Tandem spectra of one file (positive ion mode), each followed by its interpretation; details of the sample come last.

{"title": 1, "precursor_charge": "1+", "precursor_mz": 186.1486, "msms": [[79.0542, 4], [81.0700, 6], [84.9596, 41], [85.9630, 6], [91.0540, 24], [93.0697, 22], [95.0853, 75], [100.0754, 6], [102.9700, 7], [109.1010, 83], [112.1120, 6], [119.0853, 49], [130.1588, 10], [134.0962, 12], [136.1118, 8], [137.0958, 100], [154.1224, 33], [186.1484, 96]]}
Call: The ion is C10H20NO2+. Elutes at 344 s.
Peak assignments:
186.1484 precursor
154.1224 C9H16NO+
137.0958 C9H13O+
136.1118 C9H14N+
134.0962 C9H12N+
130.1588 C8H20N+
119.0853 C9H11+
112.1120 C7H14N+
109.1010 C8H13+
100.0754 C5H10NO+
95.0853 C7H11+
93.0697 C7H9+
91.0540 C7H7+
81.0700 C6H9+

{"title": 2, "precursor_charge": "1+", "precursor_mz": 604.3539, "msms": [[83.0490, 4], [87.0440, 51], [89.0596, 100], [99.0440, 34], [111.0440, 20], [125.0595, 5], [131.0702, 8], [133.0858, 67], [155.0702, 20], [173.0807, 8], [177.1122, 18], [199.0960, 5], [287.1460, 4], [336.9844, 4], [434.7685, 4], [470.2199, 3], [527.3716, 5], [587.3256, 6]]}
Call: C26H54NO14+; most likely C26H50O14 as [M+NH4]+. No structure assigned. Elutes at 262 s.
Peak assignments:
587.3256 C26H51O14+
199.0960 C10H15O4+
177.1122 C8H17O4+
173.0807 C8H13O4+
155.0702 C8H11O3+
133.0858 C6H13O3+
131.0702 C6H11O3+
125.0595 C7H9O2+
111.0440 C6H7O2+
99.0440 C5H7O2+
89.0596 C4H9O2+
87.0440 C4H7O2+
83.0490 C5H7O+

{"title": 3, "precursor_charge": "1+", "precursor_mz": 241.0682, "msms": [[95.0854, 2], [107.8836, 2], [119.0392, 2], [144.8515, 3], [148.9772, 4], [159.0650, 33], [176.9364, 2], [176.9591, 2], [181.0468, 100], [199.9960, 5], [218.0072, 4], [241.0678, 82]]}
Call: triacetin, CC(=O)OCC(COC(C)=O)OC(C)=O or a close isomer (C9H14O6, [M+Na]+). Elutes at 294 s.
Possible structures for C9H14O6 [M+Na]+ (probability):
triacetin, CC(=O)OCC(COC(C)=O)OC(C)=O (45%)
none of these (55%)
Peak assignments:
241.0678 precursor
181.0468 C7H10NaO4+
159.0650 C7H11O4+

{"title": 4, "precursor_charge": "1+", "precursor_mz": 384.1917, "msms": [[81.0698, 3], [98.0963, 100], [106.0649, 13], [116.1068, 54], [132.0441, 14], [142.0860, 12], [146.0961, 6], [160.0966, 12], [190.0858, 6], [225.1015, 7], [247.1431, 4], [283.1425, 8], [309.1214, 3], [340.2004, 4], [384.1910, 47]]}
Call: C21H26N3O4+; most likely C21H25N3O4 as [M+H]+. No structure assigned. Elutes at 389 s.
Peak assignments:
384.1910 precursor
283.1425 C17H19N2O2+
225.1015 C14H13N2O+
190.0858 C11H12NO2+
160.0966 C7H14NO3+
146.0961 C10H12N+
142.0860 C7H12NO2+
132.0441 C8H6NO+
116.1068 C6H14NO+
106.0649 C7H8N+
98.0963 C6H12N+

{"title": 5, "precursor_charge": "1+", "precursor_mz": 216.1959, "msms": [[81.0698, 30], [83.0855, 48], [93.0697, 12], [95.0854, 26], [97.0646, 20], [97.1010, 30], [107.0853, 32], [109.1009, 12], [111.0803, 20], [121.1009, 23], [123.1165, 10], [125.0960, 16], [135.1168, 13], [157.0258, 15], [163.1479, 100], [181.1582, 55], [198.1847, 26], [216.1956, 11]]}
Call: The ion is C12H26NO2+. Elutes at 403 s.
Peak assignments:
216.1956 precursor
198.1847 C12H24NO+
181.1582 C12H21O+
163.1479 C12H19+
135.1168 C10H15+
123.1165 C9H15+
121.1009 C9H13+
111.0803 C7H11O+
109.1009 C8H13+
107.0853 C8H11+
97.1010 C7H13+
97.0646 C6H9O+
95.0854 C7H11+
93.0697 C7H9+
83.0855 C6H11+
81.0698 C6H9+

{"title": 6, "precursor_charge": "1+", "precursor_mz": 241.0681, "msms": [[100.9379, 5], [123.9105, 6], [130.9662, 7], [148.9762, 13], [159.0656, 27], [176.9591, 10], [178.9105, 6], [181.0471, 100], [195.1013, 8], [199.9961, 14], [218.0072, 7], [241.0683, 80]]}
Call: triacetin, CC(=O)OCC(COC(C)=O)OC(C)=O or a close isomer (C9H14O6, [M+Na]+). Elutes at 266 s.
Possible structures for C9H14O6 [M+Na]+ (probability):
triacetin, CC(=O)OCC(COC(C)=O)OC(C)=O (44%)
none of these (56%)
Peak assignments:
241.0683 precursor
181.0471 C7H10NaO4+
159.0656 C7H11O4+

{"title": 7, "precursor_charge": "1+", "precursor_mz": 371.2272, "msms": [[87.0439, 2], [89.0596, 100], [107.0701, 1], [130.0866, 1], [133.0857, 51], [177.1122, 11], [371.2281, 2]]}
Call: The ion is C16H35O9+. Elutes at 213 s.
Peak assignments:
371.2281 precursor
177.1122 C8H17O4+
133.0857 C6H13O3+
89.0596 C4H9O2+

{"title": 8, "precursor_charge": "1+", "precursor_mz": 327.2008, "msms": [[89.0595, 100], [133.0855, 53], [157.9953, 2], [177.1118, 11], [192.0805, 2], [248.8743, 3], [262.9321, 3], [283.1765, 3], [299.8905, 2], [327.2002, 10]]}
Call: [M+H]+ of C14H30O8: heptaethylene glycol, OCCOCCOCCOCCOCCOCCOCCO. Likely class: Organooxygen compounds. Elutes at 187 s.
Possible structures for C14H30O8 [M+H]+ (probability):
heptaethylene glycol, OCCOCCOCCOCCOCCOCCOCCO (97%)
none of these (3%)
Peak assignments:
327.2002 precursor
177.1118 C8H17O4+ (piece *CCOCCOCCOCCO)
133.0855 C6H13O3+ (piece *CCOCCOCCO)
89.0595 C4H9O2+ (piece *CCOCCO)

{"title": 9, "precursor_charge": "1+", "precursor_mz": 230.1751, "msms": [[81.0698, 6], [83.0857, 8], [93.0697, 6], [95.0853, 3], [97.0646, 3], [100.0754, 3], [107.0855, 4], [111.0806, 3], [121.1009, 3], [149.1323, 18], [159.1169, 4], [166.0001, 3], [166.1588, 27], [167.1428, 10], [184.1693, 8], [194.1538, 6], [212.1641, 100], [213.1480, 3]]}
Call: C12H24NO3+; most likely C12H23NO3 as [M+H]+. No structure assigned. Likely class: Fatty Acyls. Elutes at 394 s.
Possible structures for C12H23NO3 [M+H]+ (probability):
12-amino-12-oxododecanoic acid, NC(=O)CCCCCCCCCCC(=O)O (in silico) (21%)
none of these (79%)
Peak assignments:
212.1641 C12H22NO2+
194.1538 C12H20NO+
184.1693 C11H22NO+
167.1428 C11H19O+
166.1588 C11H20N+
149.1323 C11H17+
93.0697 C7H9+
83.0857 C6H11+
81.0698 C6H9+

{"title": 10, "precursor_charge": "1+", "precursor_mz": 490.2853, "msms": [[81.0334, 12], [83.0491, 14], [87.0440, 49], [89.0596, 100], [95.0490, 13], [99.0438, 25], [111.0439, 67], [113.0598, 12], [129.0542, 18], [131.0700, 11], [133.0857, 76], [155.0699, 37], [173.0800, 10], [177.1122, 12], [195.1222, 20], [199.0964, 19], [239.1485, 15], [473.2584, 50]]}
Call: C20H44NO12+; most likely C20H40O12 as [M+NH4]+. No structure assigned. Likely class: Organooxygen compounds. Elutes at 197 s.
Peak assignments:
473.2584 C20H41O12+
239.1485 C10H23O6+
199.0964 C10H15O4+
195.1222 C8H19O5+
177.1122 C8H17O4+
173.0800 C8H13O4+
155.0699 C8H11O3+
133.0857 C6H13O3+
131.0700 C6H11O3+
129.0542 C6H9O3+
113.0598 C6H9O2+
111.0439 C6H7O2+
99.0438 C5H7O2+
95.0490 C6H7O+
89.0596 C4H9O2+
87.0440 C4H7O2+
83.0491 C5H7O+
81.0334 C5H5O+

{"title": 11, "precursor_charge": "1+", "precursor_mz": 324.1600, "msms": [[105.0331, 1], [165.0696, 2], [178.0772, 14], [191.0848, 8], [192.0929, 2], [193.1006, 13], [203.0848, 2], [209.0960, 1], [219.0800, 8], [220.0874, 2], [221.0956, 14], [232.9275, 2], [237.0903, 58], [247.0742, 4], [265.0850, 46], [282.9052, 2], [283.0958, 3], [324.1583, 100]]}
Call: The ion is C20H22NO3+. Elutes at 304 s.
Peak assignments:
324.1583 precursor
265.0850 C17H13O3+
247.0742 C17H11O2+
237.0903 C16H13O2+
221.0956 C16H13O+
219.0800 C16H11O+
193.1006 C15H13+
191.0848 C15H11+
178.0772 C14H10+•

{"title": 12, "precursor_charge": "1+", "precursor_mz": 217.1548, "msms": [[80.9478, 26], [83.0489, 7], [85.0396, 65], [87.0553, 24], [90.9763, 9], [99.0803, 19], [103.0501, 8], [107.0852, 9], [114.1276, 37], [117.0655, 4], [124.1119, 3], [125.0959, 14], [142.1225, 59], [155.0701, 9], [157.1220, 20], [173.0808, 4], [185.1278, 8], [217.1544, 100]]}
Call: Tentative composition C10H21N2O3+. Elutes at 285 s.
Peak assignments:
217.1544 precursor
185.1278 C9H17N2O2+
157.1220 C9H17O2+
142.1225 C8H16NO+
125.0959 C8H13O+
124.1119 C8H14N+
117.0655 C4H9N2O2+
114.1276 C7H16N+
107.0852 C8H11+
103.0501 C3H7N2O2+
99.0803 C6H11O+
87.0553 C3H7N2O+
85.0396 C3H5N2O+
83.0489 C5H7O+

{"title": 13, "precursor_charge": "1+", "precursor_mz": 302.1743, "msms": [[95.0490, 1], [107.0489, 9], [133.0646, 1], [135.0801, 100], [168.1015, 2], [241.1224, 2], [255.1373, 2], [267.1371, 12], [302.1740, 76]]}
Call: The ion is C18H24NO3+. Likely class: Benzene and substituted derivatives. Elutes at 355 s.
Peak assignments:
302.1740 precursor
267.1371 C18H19O2+
135.0801 C9H11O+
107.0489 C7H7O+

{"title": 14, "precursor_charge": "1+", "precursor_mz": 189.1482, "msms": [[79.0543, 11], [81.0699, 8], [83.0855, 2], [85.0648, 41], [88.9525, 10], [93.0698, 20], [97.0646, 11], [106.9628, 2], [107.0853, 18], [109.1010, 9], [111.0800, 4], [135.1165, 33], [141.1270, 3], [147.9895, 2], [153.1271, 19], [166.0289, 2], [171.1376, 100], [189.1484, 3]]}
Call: The ion is C10H21O3+. Elutes at 218 s.
Peak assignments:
189.1484 precursor
171.1376 C10H19O2+
153.1271 C10H17O+
135.1165 C10H15+
109.1010 C8H13+
107.0853 C8H11+
97.0646 C6H9O+
93.0698 C7H9+
85.0648 C5H9O+
81.0699 C6H9+
79.0543 C6H7+

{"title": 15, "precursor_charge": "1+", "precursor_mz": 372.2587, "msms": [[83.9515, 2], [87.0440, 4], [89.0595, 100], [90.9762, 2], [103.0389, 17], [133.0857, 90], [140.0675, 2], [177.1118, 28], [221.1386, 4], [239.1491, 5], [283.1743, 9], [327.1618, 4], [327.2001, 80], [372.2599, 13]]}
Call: C16H38NO8+; most likely C16H34O8 as [M+NH4]+. No structure assigned. Likely class: Organooxygen compounds. Elutes at 194 s.
Possible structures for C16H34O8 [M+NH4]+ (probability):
CCOCCOCCOCCOCCOCCOCCOCCO (20%)
none of these (80%)
Peak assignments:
372.2599 precursor
327.2001 C14H31O8+
283.1743 C12H27O7+
239.1491 C10H23O6+
177.1118 C8H17O4+
133.0857 C6H13O3+
103.0389 C4H7O3+
89.0595 C4H9O2+

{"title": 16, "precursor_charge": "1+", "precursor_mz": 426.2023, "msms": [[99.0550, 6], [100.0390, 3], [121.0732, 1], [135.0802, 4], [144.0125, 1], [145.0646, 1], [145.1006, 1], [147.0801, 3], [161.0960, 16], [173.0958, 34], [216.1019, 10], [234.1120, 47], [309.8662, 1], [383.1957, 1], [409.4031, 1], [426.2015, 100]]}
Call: The ion is C23H28N3O5+. Elutes at 401 s.
Peak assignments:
426.2015 precursor
234.1120 C13H16NO3+
216.1019 C13H14NO2+
173.0958 C12H13O+
161.0960 C11H13O+
147.0801 C10H11O+
135.0802 C9H11O+
100.0390 C4H6NO2+
99.0550 C4H7N2O+

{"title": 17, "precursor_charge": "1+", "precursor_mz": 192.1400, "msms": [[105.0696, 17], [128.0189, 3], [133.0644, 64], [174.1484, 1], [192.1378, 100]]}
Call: The ion is C12H18NO+. Elutes at 39 s.
Peak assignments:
192.1378 precursor
133.0644 C9H9O+
105.0696 C8H9+

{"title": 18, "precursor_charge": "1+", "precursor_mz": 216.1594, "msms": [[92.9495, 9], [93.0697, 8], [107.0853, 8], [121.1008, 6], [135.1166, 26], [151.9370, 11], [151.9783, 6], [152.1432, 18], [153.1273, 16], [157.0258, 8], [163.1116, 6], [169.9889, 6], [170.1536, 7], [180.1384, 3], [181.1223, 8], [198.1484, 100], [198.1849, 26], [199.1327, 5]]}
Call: C11H22NO3+; most likely C11H21NO3 as [M+H]+. No structure assigned. Elutes at 347 s.
Possible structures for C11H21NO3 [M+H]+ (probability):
11-amino-11-oxoundecanoic acid, NC(=O)CCCCCCCCCC(=O)O (in silico) (19%)
11-amino-2-oxoundecanoic acid, NCCCCCCCCCC(=O)C(=O)O (3%)
none of these (78%)
Peak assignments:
199.1327 C11H19O3+
198.1484 C11H20NO2+
181.1223 C11H17O2+
170.1536 C10H20NO+
163.1116 C11H15O+
153.1273 C10H17O+
152.1432 C10H18N+
135.1166 C10H15+
121.1008 C9H13+
107.0853 C8H11+
93.0697 C7H9+

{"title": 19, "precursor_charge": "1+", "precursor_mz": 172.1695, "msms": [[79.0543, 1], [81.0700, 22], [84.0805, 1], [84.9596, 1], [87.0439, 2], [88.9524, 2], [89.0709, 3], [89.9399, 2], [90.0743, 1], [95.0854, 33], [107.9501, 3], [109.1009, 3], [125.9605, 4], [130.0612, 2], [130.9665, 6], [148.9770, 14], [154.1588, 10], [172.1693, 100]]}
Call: The ion is C10H22NO+. Elutes at 297 s.
Peak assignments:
172.1693 precursor
154.1588 C10H20N+
109.1009 C8H13+
95.0854 C7H11+
81.0700 C6H9+

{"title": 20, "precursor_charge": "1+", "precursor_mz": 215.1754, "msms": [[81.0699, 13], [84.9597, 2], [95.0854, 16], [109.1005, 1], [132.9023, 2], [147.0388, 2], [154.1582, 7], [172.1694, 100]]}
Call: C11H23N2O2+; most likely C11H22N2O2 as [M+H]+. No structure assigned. Elutes at 298 s.
Possible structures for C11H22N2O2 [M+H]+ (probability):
N-carbamoyldecanamide, CCCCCCCCCC(=O)NC(N)=O (32%)
none of these (68%)
Peak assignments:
172.1694 C10H22NO+
154.1582 C10H20N+
95.0854 C7H11+
81.0699 C6H9+

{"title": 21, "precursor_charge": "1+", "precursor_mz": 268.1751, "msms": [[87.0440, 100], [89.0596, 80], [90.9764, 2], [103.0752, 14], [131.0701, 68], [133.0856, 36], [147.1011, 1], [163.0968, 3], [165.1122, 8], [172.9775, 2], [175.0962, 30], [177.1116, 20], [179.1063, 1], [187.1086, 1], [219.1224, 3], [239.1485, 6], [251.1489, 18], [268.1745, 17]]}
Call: C11H26NO6+; most likely C11H22O6 as [M+NH4]+. No structure assigned. Elutes at 208 s.
Possible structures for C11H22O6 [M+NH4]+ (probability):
COCCOCCOCCOCCOCC=O (22%)
methyl 3-[2-[2-(2-methoxyethoxy)ethoxy]ethoxy]propanoate, COCCOCCOCCOCCC(=O)OC (14%)
none of these (64%)
Peak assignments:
268.1745 precursor
251.1489 C11H23O6+
239.1485 C10H23O6+
177.1116 C8H17O4+
175.0962 C8H15O4+
165.1122 C7H17O4+
133.0856 C6H13O3+
131.0701 C6H11O3+
103.0752 C5H11O2+
89.0596 C4H9O2+
87.0440 C4H7O2+

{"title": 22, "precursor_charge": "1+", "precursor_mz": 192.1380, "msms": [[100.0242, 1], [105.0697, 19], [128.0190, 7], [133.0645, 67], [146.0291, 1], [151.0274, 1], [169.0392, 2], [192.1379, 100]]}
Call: The ion is C12H18NO+. Elutes at 105 s.
Possible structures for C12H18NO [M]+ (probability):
trimethyl-[2-(4-methylphenyl)-2-oxoethyl]azanium, Cc1ccc(C(=O)C[N+](C)(C)C)cc1 (39%)
none of these (61%)
Peak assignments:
192.1379 precursor
133.0645 C9H9O+
105.0697 C8H9+

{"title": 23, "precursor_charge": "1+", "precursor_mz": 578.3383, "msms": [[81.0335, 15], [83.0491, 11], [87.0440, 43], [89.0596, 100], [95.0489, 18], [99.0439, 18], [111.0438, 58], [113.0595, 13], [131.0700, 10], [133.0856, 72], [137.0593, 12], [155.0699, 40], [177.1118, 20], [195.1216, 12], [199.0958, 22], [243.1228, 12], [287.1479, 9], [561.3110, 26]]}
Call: C24H52NO14+; most likely C24H48O14 as [M+NH4]+. No structure assigned. Likely class: Organooxygen compounds. Elutes at 223 s.
Peak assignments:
561.3110 C24H49O14+
287.1479 C14H23O6+
243.1228 C12H19O5+
199.0958 C10H15O4+
195.1216 C8H19O5+
177.1118 C8H17O4+
155.0699 C8H11O3+
137.0593 C8H9O2+
133.0856 C6H13O3+
131.0700 C6H11O3+
113.0595 C6H9O2+
111.0438 C6H7O2+
99.0439 C5H7O2+
95.0489 C6H7O+
89.0596 C4H9O2+
87.0440 C4H7O2+
83.0491 C5H7O+
81.0335 C5H5O+

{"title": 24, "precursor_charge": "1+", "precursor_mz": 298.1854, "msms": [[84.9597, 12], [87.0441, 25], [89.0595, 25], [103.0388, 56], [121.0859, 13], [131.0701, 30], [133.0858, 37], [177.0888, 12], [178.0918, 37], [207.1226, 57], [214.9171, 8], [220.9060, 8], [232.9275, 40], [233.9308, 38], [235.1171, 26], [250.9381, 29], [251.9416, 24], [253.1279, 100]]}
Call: C12H28NO7+; most likely C12H24O7 as [M+NH4]+. No structure assigned. Elutes at 144 s.
Possible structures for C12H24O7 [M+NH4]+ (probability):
CCOC(=O)COCCOCCOCCOCCO (48%)
none of these (52%)
Peak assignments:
253.1279 C10H21O7+
235.1171 C10H19O6+
207.1226 C9H19O5+
133.0858 C6H13O3+
131.0701 C6H11O3+
121.0859 C5H13O3+
103.0388 C4H7O3+
89.0595 C4H9O2+
87.0441 C4H7O2+

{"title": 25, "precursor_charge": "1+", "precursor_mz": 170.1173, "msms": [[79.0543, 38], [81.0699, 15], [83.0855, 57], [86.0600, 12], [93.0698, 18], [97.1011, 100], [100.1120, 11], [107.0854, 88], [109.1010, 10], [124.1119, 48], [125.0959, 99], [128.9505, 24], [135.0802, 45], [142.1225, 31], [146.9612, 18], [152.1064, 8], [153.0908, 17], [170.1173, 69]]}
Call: The ion is C9H16NO2+. Elutes at 238 s.
Peak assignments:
170.1173 precursor
153.0908 C9H13O2+
152.1064 C9H14NO+
142.1225 C8H16NO+
135.0802 C9H11O+
125.0959 C8H13O+
124.1119 C8H14N+
109.1010 C8H13+
107.0854 C8H11+
100.1120 C6H14N+
97.1011 C7H13+
93.0698 C7H9+
86.0600 C4H8NO+
83.0855 C6H11+
81.0699 C6H9+
79.0543 C6H7+

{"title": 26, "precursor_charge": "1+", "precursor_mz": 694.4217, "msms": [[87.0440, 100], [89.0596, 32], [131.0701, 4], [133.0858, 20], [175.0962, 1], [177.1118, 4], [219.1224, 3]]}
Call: C30H64NO16+; most likely C30H60O16 as [M+NH4]+. No structure assigned. Likely class: Organooxygen compounds. Elutes at 328 s.
Possible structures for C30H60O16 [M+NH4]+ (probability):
CC(=O)OCCOCCOCCOCCOCCOCCOCCOCCOCCOCCOCCOCCOCCOCCO (in silico) (18%)
none of these (82%)
Peak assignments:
177.1118 C8H17O4+
133.0858 C6H13O3+
89.0596 C4H9O2+
87.0440 C4H7O2+

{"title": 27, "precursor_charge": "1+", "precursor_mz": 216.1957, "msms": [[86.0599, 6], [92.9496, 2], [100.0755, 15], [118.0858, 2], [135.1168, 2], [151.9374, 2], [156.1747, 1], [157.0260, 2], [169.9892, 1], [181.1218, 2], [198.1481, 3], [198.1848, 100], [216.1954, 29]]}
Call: C12H26NO2+; most likely C12H25NO2 as [M+H]+. No structure assigned. Elutes at 343 s.
Peak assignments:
216.1954 precursor
198.1848 C12H24NO+
100.0755 C5H10NO+
86.0599 C4H8NO+

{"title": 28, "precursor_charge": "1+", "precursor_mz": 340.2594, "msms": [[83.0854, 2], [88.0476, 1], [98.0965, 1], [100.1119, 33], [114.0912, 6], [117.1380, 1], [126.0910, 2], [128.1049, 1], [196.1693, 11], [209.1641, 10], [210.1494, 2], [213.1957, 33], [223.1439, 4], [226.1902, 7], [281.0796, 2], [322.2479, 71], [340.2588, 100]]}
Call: C18H34N3O3+; most likely C18H33N3O3 as [M+H]+. No structure assigned. Likely class: Lactams. Elutes at 235 s.
Possible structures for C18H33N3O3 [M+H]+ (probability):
O=C1CCCCCNC(=O)CCCCC(=O)NCCCCCCN1 (in silico) (17%)
O=C1CCCCCNC(=O)CCCCCNC(=O)CCCCCN1 (12%)
none of these (71%)
Peak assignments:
340.2588 precursor
322.2479 C18H32N3O2+
226.1902 C12H24N3O+
223.1439 C12H19N2O2+
213.1957 C12H25N2O+
209.1641 C12H21N2O+
196.1693 C12H22NO+
114.0912 C6H12NO+
100.1119 C6H14N+

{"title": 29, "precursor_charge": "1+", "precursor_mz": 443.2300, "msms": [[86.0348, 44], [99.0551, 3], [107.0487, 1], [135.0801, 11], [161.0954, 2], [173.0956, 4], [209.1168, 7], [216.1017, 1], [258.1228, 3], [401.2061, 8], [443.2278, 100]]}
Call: C23H31N4O5+; most likely C23H30N4O5 as [M+H]+. No structure assigned. Elutes at 367 s.
Peak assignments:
443.2278 precursor
401.2061 C22H29N2O5+
258.1228 C14H16N3O2+
209.1168 C12H17O3+
173.0956 C12H13O+
161.0954 C11H13O+
135.0801 C9H11O+
99.0551 C4H7N2O+
